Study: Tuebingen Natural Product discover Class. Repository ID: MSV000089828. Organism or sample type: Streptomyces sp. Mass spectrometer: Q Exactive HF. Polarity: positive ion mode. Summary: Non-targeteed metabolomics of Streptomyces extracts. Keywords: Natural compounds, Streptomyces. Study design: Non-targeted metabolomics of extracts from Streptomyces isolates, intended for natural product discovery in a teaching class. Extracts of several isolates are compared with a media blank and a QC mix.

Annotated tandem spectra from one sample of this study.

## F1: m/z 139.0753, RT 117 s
strong (>30%): 97.065 [C6H9O+ (loss of C2H2O)]
medium (5-30%): 55.055 [C4H7+ (loss of C4H4O2)] 67.055 [C5H7+ (loss of C3H4O2)] 69.070 [C5H9+ (loss of C3H2O2)] 79.055 [C6H7+ (loss of C2H4O2)] 91.054 [C7H7+ (loss of CH4O2)] 93.070 [C7H9+ (loss of CH2O2)] 95.050 [C6H7O+ (loss of C2H4O)] 111.081 [C7H11O+ (loss of CO)] 121.064 [C8H9O+ (loss of H2O)] 139.075 [C8H11O2+ (precursor)]
weak (<5%): 57.034 [C3H5O+ (loss of C5H6O)] 83.049 121.076
Ion C8H11O2+, likely [M+H]+ of C8H10O2; structure open.

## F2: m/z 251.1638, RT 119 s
strong (>30%): 59.050 [C3H7O+ (loss of C12H16O2)] 173.132 [C13H17+ (loss of C2H6O3)] 233.153 [C15H21O2+ (loss of H2O)]
medium (5-30%): 69.070 [C5H9+ (loss of C10H14O3)] 95.086 [C7H11+ (loss of C8H12O3)] 105.070 [C8H9+ (loss of C7H14O3)] 107.086 [C8H11+ (loss of C7H12O3)] 119.085 [C9H11+ (loss of C6H12O3)] 121.065 [C8H9O+ (loss of C7H14O2)] 133.101 [C10H13+ (loss of C5H10O3)] 145.101 [C11H13+ (loss of C4H10O3)] 147.116 [C11H15+ (loss of C4H8O3)] 187.148 [C14H19+ (loss of CH2O2 + H2O)] 251.163 [C15H23O3+ (precursor)]
Ion C15H23O3+, likely [M+H]+ of C15H22O3; structure open.

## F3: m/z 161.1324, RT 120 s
strong (>30%): 105.070 [C8H9+ (loss of C4H8)] 119.086 [C9H11+ (loss of C3H6)] 133.101 [C10H13+ (loss of C2H4)] 161.132 [C12H17+ (precursor)]
medium (5-30%): 67.055 [C5H7+ (loss of C7H10)] 69.070 [C5H9+ (loss of C7H8)] 81.070 [C6H9+ (loss of C6H8)] 91.055 [C7H7+ (loss of C5H10)] 93.070 [C7H9+ (loss of C5H8)] 133.065
weak (<5%): 55.055 [C4H7+ (loss of C8H10)] 95.086 [C7H11+ (loss of C5H6)] 107.086 137.987
Ion formula C12H17+; adduct and structure open.

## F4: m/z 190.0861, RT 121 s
strong (>30%): 130.065 [C9H8N+ (loss of C2H4O2)] 144.081 [C10H10N+ (loss of CH2O2)] 172.075 [C11H10NO+ (loss of H2O)]
medium (5-30%): 73.029 118.065 [C8H8N+ (loss of C3H4O2)] 190.086 [C11H12NO2+ (precursor)]
weak (<5%): 143.073 160.076 [C10H10NO+ (loss of CH2O)] 167.055 169.053
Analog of Indolelactic acid (O=C(O)C(O)Cc1c[nH]c2ccccc12); mass difference -15.9949, -O. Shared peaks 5, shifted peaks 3. Likely C11H11NO2, observed as [M+H]+. Treat the relationship as a lead only.

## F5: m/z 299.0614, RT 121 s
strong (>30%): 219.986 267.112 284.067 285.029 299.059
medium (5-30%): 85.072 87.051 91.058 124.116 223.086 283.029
Unassigned.

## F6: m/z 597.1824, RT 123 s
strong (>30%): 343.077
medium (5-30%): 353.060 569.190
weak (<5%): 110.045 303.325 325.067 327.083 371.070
Unassigned.

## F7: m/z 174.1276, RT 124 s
strong (>30%): 174.128 [C12H16N+ (precursor)]
medium (5-30%): 118.065 [C8H8N+ (loss of C4H8)] 132.081 [C9H10N+ (loss of C3H6)] 146.060 159.104 [C11H13N+•]
weak (<5%): 57.070 [C4H9+ (loss of C8H7N)] 62.061 88.022 104.053 114.128 132.048 145.088 [C10H11N+•] 156.174 158.097 [C11H12N+ (loss of CH4)]
Ion C12H16N+, likely [M+H]+ of C12H15N; structure open.
Chance of each structure for C12H15N [M+H]+: 2,2,4-Trimethyl-1,2-dihydroquinoline, CC1=CC(C)(C)Nc2ccccc21: 0.23; something else: 0.77

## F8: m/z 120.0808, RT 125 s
strong (>30%): 103.054 [C8H7+ (loss of NH3)] 120.081 [C8H10N+ (precursor)]
medium (5-30%): 91.055 [C7H7+ (loss of CH3N)] 92.058 93.070 [C7H9+ (loss of HCN)]
weak (<5%): 92.050 [C6H6N+ (loss of C2H4)]
Ion formula C8H10N+; adduct and structure open. Likely class: Organonitrogen compounds.

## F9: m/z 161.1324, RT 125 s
strong (>30%): 105.070 [C8H9+ (loss of C4H8)] 119.086 [C9H11+ (loss of C3H6)] 161.132 [C12H17+ (precursor)]
medium (5-30%): 55.055 [C4H7+ (loss of C8H10)] 67.055 [C5H7+ (loss of C7H10)] 69.071 [C5H9+ (loss of C7H8)] 81.070 [C6H9+ (loss of C6H8)] 91.055 [C7H7+ (loss of C5H10)] 93.070 [C7H9+ (loss of C5H8)] 95.086 [C7H11+ (loss of C5H6)] 133.065 133.101 [C10H13+ (loss of C2H4)]
weak (<5%): 79.055 [C6H7+ (loss of C6H10)] 107.086 [C8H11+ (loss of C4H6)]
Ion formula C12H17+; adduct and structure open.

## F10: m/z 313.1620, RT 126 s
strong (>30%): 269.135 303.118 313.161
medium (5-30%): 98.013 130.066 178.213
Not annotated.

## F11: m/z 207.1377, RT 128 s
strong (>30%): 85.029 [C4H5O2+ (loss of C9H14)] 105.070 [C8H9+ (loss of C5H10O2)] 107.086 [C8H11+ (loss of C5H8O2)] 109.065 [C7H9O+ (loss of C6H10O)] 119.086 [C9H11+ (loss of C4H8O2)] 121.101 [C9H13+ (loss of C4H6O2)] 123.081 [C8H11O+ (loss of C5H8O)] 123.117 [C9H15+ (loss of C4H4O2)] 147.080 [C10H11O+ (loss of C3H8O)] 147.117 [C11H15+ (loss of C2H4O2)] 149.096 [C10H13O+ (loss of C3H6O)] 151.075 [C9H11O2+ (loss of C4H8)] 189.127 [C13H17O+ (loss of H2O)] 207.138 [C13H19O2+ (precursor)]
Ion formula C13H19O2+; adduct and structure open.

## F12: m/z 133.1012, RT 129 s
strong (>30%): 88.022 105.070 [C8H9+ (loss of C2H4)] 133.101 [C10H13+ (precursor)]
medium (5-30%): 79.055 [C6H7+ (loss of C4H6)] 91.054 [C7H7+ (loss of C3H6)] 131.086
weak (<5%): 55.055 93.070 [C7H9+ (loss of C3H4)] 115.054
Ion formula C10H13+; adduct and structure open. Likely class: Benzene and substituted derivatives.

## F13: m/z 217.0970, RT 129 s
strong (>30%): 72.045 [C3H6NO+ (loss of C9H7NO)] 100.040 [C4H6NO2+ (loss of C8H7N)] 118.065 [C8H8N+ (loss of C4H5NO2)] 130.065 [C9H8N+ (loss of C3H5NO2)] 157.076 [C10H9N2+ (loss of C2H4O2)] 158.060 [C10H8NO+ (loss of C2H5NO)] 175.086 [C10H11N2O+ (loss of C2H2O)]
medium (5-30%): 70.066 [C4H8N+ (loss of C8H5NO2)] 171.092 [C11H11N2+ (loss of CH2O2)] 172.112 199.086 [C12H11N2O+ (loss of H2O)]
weak (<5%): 120.081 [C8H10N+ (loss of C4H3NO2)] 159.117 217.099 [C12H13N2O2+ (precursor)]
Ion formula C12H13N2O2+; adduct and structure open. Likely class: Indoles and derivatives.

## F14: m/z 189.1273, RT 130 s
strong (>30%): 119.086 [C9H11+ (loss of C4H6O)] 131.086 [C10H11+ (loss of C3H6O)] 147.080 [C10H11O+ (loss of C3H6)] 147.117 [C11H15+ (loss of C2H2O)] 156.093 [C12H12+•] 171.117 [C13H15+ (loss of H2O)] 189.127 [C13H17O+ (precursor)]
medium (5-30%): 91.054 [C7H7+ (loss of C6H10O)] 105.070 [C8H9+ (loss of C5H8O)] 133.101 [C10H13+ (loss of C3H4O)] 145.101 [C11H13+ (loss of C2H4O)] 159.117 [C12H15+ (loss of CH2O)] 168.055 174.103 [C12H14O+•]
Ion formula C13H17O+; adduct and structure open.

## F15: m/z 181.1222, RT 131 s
strong (>30%): 93.070 [C7H9+ (loss of C4H8O2)] 97.065 [C6H9O+ (loss of C5H8O)] 107.086 [C8H11+ (loss of C3H6O2)] 121.101 [C9H13+ (loss of C2H4O2)] 145.101 [C11H13+ (loss of 2 H2O)] 163.111 [C11H15O+ (loss of H2O)]
medium (5-30%): 79.055 [C6H7+ (loss of C5H10O2)] 81.070 [C6H9+ (loss of C5H8O2)] 95.086 [C7H11+ (loss of C4H6O2)] 119.085 [C9H11+ (loss of C2H6O2)] 123.081 [C8H11O+ (loss of C3H6O)] 135.117 [C10H15+ (loss of CH2O2)] 139.112 181.121 [C11H17O2+ (precursor)]
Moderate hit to Dihydroactinidiolide, CC1(C)CCCC2(C)OC(=O)C=C12; C11H16O2 as [M+H]+. The formula is firmer than the structure.

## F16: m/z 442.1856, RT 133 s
strong (>30%): 88.076 [C4H10NO+] 132.102 [C6H14NO2+]
medium (5-30%): 58.066 [C3H8N+] 73.053 115.038 [C5H7O3+] 123.117 [C9H15+] 216.123 [C10H18NO4+] 228.123 [C11H18NO4+] 285.075 [C16H13O5+ (loss of C8H15NO2)] 347.285 442.185 [C24H28NO7+ (precursor)]
weak (<5%): 100.075 [C5H10NO+] 205.067 246.264
Ion C24H28NO7+, likely [M+H]+ of C24H27NO7; structure open.

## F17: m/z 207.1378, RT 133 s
strong (>30%): 85.029 [C4H5O2+ (loss of C9H14)] 99.044 [C5H7O2+ (loss of C8H12)] 105.070 [C8H9+ (loss of C5H10O2)] 109.065 [C7H9O+ (loss of C6H10O)] 119.086 [C9H11+ (loss of C4H8O2)] 121.101 [C9H13+ (loss of C4H6O2)] 123.081 [C8H11O+ (loss of C5H8O)] 147.117 [C11H15+ (loss of C2H4O2)] 149.096 [C10H13O+ (loss of C3H6O)] 151.075 [C9H11O2+ (loss of C4H8)] 161.096 [C11H13O+ (loss of C2H6O)] 179.060 189.128 [C13H17O+ (loss of H2O)] 207.138 [C13H19O2+ (precursor)]
Ion C13H19O2+, likely [M+H]+ of C13H18O2; structure open.
Chance of each structure for C13H18O2 [M+H]+: 4-Oxo-b-ionone, CC(=O)C=CC1=C(C)C(=O)CCC1(C)C: 0.07; CC1=CCC2(O1)C(C)=CC(=O)CC2(C)C: 0.06; 3,5,5-trimethyl-4-[(E)-3-oxobut-1-enyl]cyclohex-3-en-1-one, CC(=O)C=CC1=C(C)CC(=O)CC1(C)C: 0.05; something else: 0.82

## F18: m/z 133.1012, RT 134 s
strong (>30%): 88.022 105.070 [C8H9+ (loss of C2H4)] 133.101 [C10H13+ (precursor)]
medium (5-30%): 55.055 [C4H7+ (loss of C6H6)] 79.055 [C6H7+ (loss of C4H6)] 91.055 [C7H7+ (loss of C3H6)] 131.086
Ion formula C10H13+; adduct and structure open.

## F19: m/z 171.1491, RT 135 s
strong (>30%): 72.045 [C3H6NO+ (loss of C6H13N)] 89.071 [C3H9N2O+ (loss of C6H10)] 171.149 [C9H19N2O+ (precursor)]
medium (5-30%): 55.055 [C4H7+ (loss of C5H12N2O)] 83.086 [C6H11+ (loss of C3H8N2O)]
weak (<5%): 101.035 156.093
Ion C9H19N2O+, likely [M+H]+ of C9H18N2O; structure open.
Chance of each structure for C9H18N2O [M+H]+: 3-Cyclohexyl-1,1-dimethylurea, CN(C)C(=O)NC1CCCCC1: 0.28; something else: 0.72

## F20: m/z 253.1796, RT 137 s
strong (>30%): 83.050 [C5H7O+ (loss of C10H18O2)] 99.044 [C5H7O2+ (loss of C10H18O)] 119.086 [C9H11+ (loss of C6H14O3)] 133.101 [C10H13+ (loss of C5H12O3)] 135.080 [C9H11O+ (loss of C6H14O2)] 147.080 159.117 [C12H15+ (loss of C3H10O3)] 217.158 [C15H21O+ (loss of 2 H2O)] 235.169 [C15H23O2+ (loss of H2O)]
medium (5-30%): 107.086 [C8H11+ (loss of C7H14O3)] 121.101 [C9H13+ (loss of C6H12O3)] 157.100 [C12H13+ (loss of C3H12O3)] 175.148 [C13H19+ (loss of C2H6O3)] 197.117 [C11H17O3+ (loss of C4H8)]
Ion C15H25O3+, likely [M+H]+ of C15H24O3; structure open.

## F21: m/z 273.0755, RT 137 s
strong (>30%): 149.023 [C8H5O3+ (loss of C7H8O2)] 245.081 [C14H13O4+ (loss of CO)]
medium (5-30%): 74.097 121.028 [C7H5O2+ (loss of C8H8O3)] 137.023 [C7H5O3+ (loss of C8H8O2)] 199.075 [C13H11O2+ (loss of C2H2O3)] 227.070 [C14H11O3+ (loss of CH2O2)] 241.049 [C14H9O4+ (loss of CH4O)] 255.065 [C15H11O4+ (loss of H2O)] 273.076 [C15H13O5+ (precursor)]
weak (<5%): 123.044 213.054 [C13H9O3+ (loss of C2H4O2)]
Ion C15H13O5+, likely [M+H]+ of C15H12O5; structure open.
Chance of each structure for C15H12O5 [M+H]+: Garbanzol, O=C1c2ccc(O)cc2OC(c2ccc(O)cc2)C1O: 0.35; 2,7,4'-trihydroxyisoflavanone, O=C1c2ccc(O)cc2OC(O)C1c1ccc(O)cc1: 0.05; something else: 0.60

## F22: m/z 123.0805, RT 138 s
strong (>30%): 81.070 [C6H9+ (loss of C2H2O)] 95.049 [C6H7O+ (loss of C2H4)] 95.086 [C7H11+ (loss of CO)] 123.081 [C8H11O+ (precursor)]
medium (5-30%): 53.039 [C4H5+ (loss of C4H6O)] 55.055 [C4H7+ (loss of C4H4O)] 67.055 [C5H7+ (loss of C3H4O)] 79.055 [C6H7+ (loss of C2H4O)] 105.070 [C8H9+ (loss of H2O)] 106.074 117.967
weak (<5%): 57.070 [C4H9+ (loss of C4H2O)] 108.057 116.966
Ion formula C8H11O+; adduct and structure open.

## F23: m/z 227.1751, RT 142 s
strong (>30%): 86.097 [C5H12N+ (loss of C7H11NO2)] 185.071
medium (5-30%): 57.070 [C4H9+ (loss of C8H14N2O2)] 114.091 [C6H12NO+ (loss of C6H11NO)] 154.159 [C10H20N+ (loss of C2H3NO2)] 182.154 [C11H20NO+ (loss of CH3NO)] 199.180 [C11H23N2O+ (loss of CO)] 213.066 227.176 [C12H23N2O2+ (precursor)]
weak (<5%): 69.070 [C5H9+ (loss of C7H14N2O2)] 72.081 [C4H10N+ (loss of C8H13NO2)] 85.065 107.086
Ion C12H23N2O2+, likely [M+H]+ of C12H22N2O2; structure open. Likely class: Carboxylic acids and derivatives.
Chance of each structure for C12H22N2O2 [M+H]+: Cyclo(L-leucyl-leucyl), CC(C)CC1NC(=O)C(CC(C)C)NC1=O: 0.28; Cyclo-(Leu-Ile), CCC(C)C1N=C(O)C(CC(C)C)N=C1O: 0.08; cyclo(L-isoleucyl-isoleucyl), CCC(C)C1NC(=O)C(C(C)CC)NC1=O: 0.05; something else: 0.59

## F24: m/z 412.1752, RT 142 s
strong (>30%): 88.076 [C4H10NO+] 132.102 [C6H14NO2+]
medium (5-30%): 58.066 [C3H8N+] 73.053 100.075 [C5H10NO+] 158.117 [C8H16NO2+] 255.065 [C15H11O4+ (loss of C8H15NO2)] 303.338 412.175 [C23H26NO6+ (precursor)]
weak (<5%): 74.097 84.081 114.092 233.089 303.303
Ion C23H26NO6+, likely [M+H]+ of C23H25NO6; structure open.

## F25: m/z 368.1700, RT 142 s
strong (>30%): 98.060 [C5H8NO+] 126.055 [C6H8NO2+]
medium (5-30%): 55.055 [C4H7+] 67.055 [C5H7+] 69.034 [C4H5O+] 70.066 [C4H8N+] 71.050 [C4H7O+] 81.034 [C5H5O+] 95.049 [C6H7O+] 97.065 [C6H9O+] 113.060 [C6H9O2+] 144.066 [C6H10NO3+] 303.316
weak (<5%): 74.097 [C4H12N+]
Ion formula C18H26NO7+; adduct and structure open.

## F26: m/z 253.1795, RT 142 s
strong (>30%): 83.050 [C5H7O+ (loss of C10H18O2)] 119.086 [C9H11+ (loss of C6H14O3)] 133.101 [C10H13+ (loss of C5H12O3)] 135.080 [C9H11O+ (loss of C6H14O2)] 147.080 217.158 [C15H21O+ (loss of 2 H2O)]
medium (5-30%): 69.070 [C5H9+ (loss of C10H16O3)] 107.086 [C8H11+ (loss of C7H14O3)] 141.054 [C7H9O3+ (loss of C8H16)] 161.096 173.133 [C13H17+ (loss of C2H8O3)] 175.148 [C13H19+ (loss of C2H6O3)] 197.117 [C11H17O3+ (loss of C4H8)] 235.169 [C15H23O2+ (loss of H2O)]
Ion C15H25O3+, likely [M+H]+ of C15H24O3; structure open.

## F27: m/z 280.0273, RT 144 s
strong (>30%): 194.044 [C9H8NO4+ (loss of C3H2OS)] 210.022 [C9H8NO3S+ (loss of C3H2O2)] 238.017 [C10H8NO4S+ (loss of C2H2O)] 280.027 [C12H10NO5S+ (precursor)]
weak (<5%): 58.066
Formula only (level 4): C12H9NO5S, [M+H]+.

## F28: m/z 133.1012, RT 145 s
strong (>30%): 88.022 105.070 [C8H9+ (loss of C2H4)] 133.101 [C10H13+ (precursor)]
medium (5-30%): 91.055 [C7H7+ (loss of C3H6)] 131.086
weak (<5%): 55.055 [C4H7+ (loss of C6H6)] 79.055 [C6H7+ (loss of C4H6)] 93.070 [C7H9+ (loss of C3H4)] 115.055 117.070 118.078
Ion formula C10H13+; adduct and structure open. Likely class: Benzene and substituted derivatives.

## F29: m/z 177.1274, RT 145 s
strong (>30%): 121.101 [C9H13+ (loss of C3H4O)] 133.101 [C10H13+ (loss of C2H4O)] 159.117 [C12H15+ (loss of H2O)] 177.127 [C12H17O+ (precursor)]
medium (5-30%): 59.050 [C3H7O+ (loss of C9H10)] 81.070 [C6H9+ (loss of C6H8O)] 93.070 [C7H9+ (loss of C5H8O)] 95.086 [C7H11+ (loss of C5H6O)] 105.070 [C8H9+ (loss of C4H8O)] 107.086 [C8H11+ (loss of C4H6O)] 119.085 [C9H11+ (loss of C3H6O)] 131.085 [C10H11+ (loss of C2H6O)] 135.117 [C10H15+ (loss of C2H2O)] 149.133 [C11H17+ (loss of CO)]
Ion formula C12H17O+; adduct and structure open.

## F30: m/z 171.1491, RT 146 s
strong (>30%): 72.045 [C3H6NO+ (loss of C6H13N)] 89.071 [C3H9N2O+ (loss of C6H10)] 171.149 [C9H19N2O+ (precursor)]
medium (5-30%): 55.055 [C4H7+ (loss of C5H12N2O)] 83.086 [C6H11+ (loss of C3H8N2O)]
weak (<5%): 69.070
Ion C9H19N2O+, likely [M+H]+ of C9H18N2O; structure open.
Chance of each structure for C9H18N2O [M+H]+: 3-Cyclohexyl-1,1-dimethylurea, CN(C)C(=O)NC1CCCCC1: 0.28; something else: 0.72

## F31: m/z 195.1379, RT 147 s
strong (>30%): 119.086 [C9H11+ (loss of C3H8O2)] 135.117 [C10H15+ (loss of C2H4O2)] 137.096 [C9H13O+ (loss of C3H6O)] 159.117 [C12H15+ (loss of 2 H2O)] 177.127 [C12H17O+ (loss of H2O)] 195.137 [C12H19O2+ (precursor)]
medium (5-30%): 81.070 [C6H9+ (loss of C6H10O2)] 85.065 [C5H9O+ (loss of C7H10O)] 93.070 [C7H9+ (loss of C5H10O2)] 107.086 [C8H11+ (loss of C4H8O2)] 121.065 [C8H9O+ (loss of C4H10O)] 133.101 [C10H13+ (loss of C2H6O2)] 149.133 [C11H17+ (loss of CH2O2)] 185.071
Ion formula C12H19O2+; adduct and structure open.

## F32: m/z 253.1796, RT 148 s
strong (>30%): 217.158 [C15H21O+ (loss of 2 H2O)] 235.169 [C15H23O2+ (loss of H2O)]
medium (5-30%): 69.070 [C5H9+ (loss of C10H16O3)] 95.086 [C7H11+ (loss of C8H14O3)] 105.070 [C8H9+ (loss of C7H16O3)] 107.086 [C8H11+ (loss of C7H14O3)] 111.080 [C7H11O+ (loss of C8H14O2)] 119.086 [C9H11+ (loss of C6H14O3)] 133.101 [C10H13+ (loss of C5H12O3)] 161.096 163.112 [C11H15O+ (loss of C4H10O2)] 175.111 [C12H15O+ (loss of C3H10O2)] 189.164 [C14H21+ (loss of CH2O2 + H2O)] 197.117 [C11H17O3+ (loss of C4H8)]
Ion C15H25O3+, likely [M+H]+ of C15H24O3; structure open.

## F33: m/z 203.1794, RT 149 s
strong (>30%): 95.086 [C7H11+ (loss of C8H12)] 105.070 [C8H9+ (loss of C7H14)] 107.086 [C8H11+ (loss of C7H12)] 109.101 [C8H13+ (loss of C7H10)] 119.086 [C9H11+ (loss of C6H12)] 147.117 [C11H15+ (loss of C4H8)] 203.179 [C15H23+ (precursor)]
medium (5-30%): 81.070 [C6H9+ (loss of C9H14)] 93.070 [C7H9+ (loss of C8H14)] 121.101 [C9H13+ (loss of C6H10)] 123.117 [C9H15+ (loss of C6H8)] 133.101 [C10H13+ (loss of C5H10)] 161.133 [C12H17+ (loss of C3H6)] 175.148 [C13H19+ (loss of C2H4)]
Ion formula C15H23+; adduct and structure open.
